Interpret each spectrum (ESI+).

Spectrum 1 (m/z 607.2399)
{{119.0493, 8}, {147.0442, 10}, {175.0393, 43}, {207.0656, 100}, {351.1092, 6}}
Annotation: Ion formula C30H39O13+; adduct and structure open. Elutes at 3.1 min.
Peaks:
  119.0493 C8H7O+
  147.0442 C9H7O2+
  175.0393 C10H7O3+
  207.0656 C11H11O4+
  351.1092 C17H19O8+

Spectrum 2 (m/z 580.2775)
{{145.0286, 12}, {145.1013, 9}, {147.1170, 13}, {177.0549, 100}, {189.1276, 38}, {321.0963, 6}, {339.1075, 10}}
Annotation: C29H42NO11+; most likely C29H38O11 as [M+NH4]+. No structure assigned. Class: Prenol lipids. Elutes at 3.2 min.
Peaks:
  145.0286 C9H5O2+
  145.1013 C11H13+
  147.1170 C11H15+
  177.0549 C10H9O3+
  189.1276 C13H17O+
  321.0963 C16H17O7+
  339.1075 C16H19O8+

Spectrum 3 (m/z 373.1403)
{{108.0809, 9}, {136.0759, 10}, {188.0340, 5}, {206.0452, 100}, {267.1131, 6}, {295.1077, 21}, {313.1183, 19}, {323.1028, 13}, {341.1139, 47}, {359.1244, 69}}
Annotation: C19H21N2O6+; most likely C19H20N2O6 as [M+H]+. No structure assigned. Elutes at 3.1 min.
Peaks:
  108.0809 C7H10N+
  136.0759 C8H10NO+
  188.0340 C10H6NO3+ (loss of C9H15NO3)
  206.0452 C10H8NO4+ (loss of C9H13NO2)
  267.1131 C16H15N2O2+ (loss of C3H6O4)
  295.1077 C17H15N2O3+ (loss of C2H6O3)
  313.1183 C17H17N2O4+ (loss of C2H4O2)
  323.1028 C18H15N2O4+ (loss of CH6O2)
  341.1139 C18H17N2O5+ (loss of CH4O)
  359.1244 C18H19N2O6+ (loss of CH2)

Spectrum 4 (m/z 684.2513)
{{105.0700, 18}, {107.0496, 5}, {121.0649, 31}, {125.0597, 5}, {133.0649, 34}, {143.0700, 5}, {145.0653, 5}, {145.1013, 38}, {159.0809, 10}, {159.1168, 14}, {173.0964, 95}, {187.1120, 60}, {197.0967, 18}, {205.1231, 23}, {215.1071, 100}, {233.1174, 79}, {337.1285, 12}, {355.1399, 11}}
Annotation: Best ion formula, uncertain: C31H42NO16+. Elutes at 3.2 min.
Peaks:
  105.0700 C8H9+
  107.0496 C7H7O+
  121.0649 C8H9O+
  125.0597 C7H9O2+
  133.0649 C9H9O+
  143.0700 C7H11O3+
  145.0653 C10H9O+
  145.1013 C11H13+
  159.0809 C11H11O+
  159.1168 C12H15+
  173.0964 C12H13O+
  187.1120 C13H15O+
  197.0967 C14H13O+
  205.1231 C13H17O2+
  215.1071 C14H15O2+
  233.1174 C14H17O3+
  337.1285 C17H21O7+
  355.1399 C17H23O8+

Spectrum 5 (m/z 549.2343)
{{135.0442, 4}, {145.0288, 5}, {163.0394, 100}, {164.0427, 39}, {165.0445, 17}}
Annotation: Ion formula C28H37O11+; adduct and structure open. Elutes at 3.1 min.
Peaks:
  135.0442 C8H7O2+
  145.0288 C9H5O2+
  163.0394 C9H7O3+

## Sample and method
Source: Cucumis melo (melon)
Mass spectrometer: Q Exactive
Material: leaves
Treatment: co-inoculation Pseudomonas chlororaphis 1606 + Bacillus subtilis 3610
Time: 5 days
Dataset: bacterized leaves
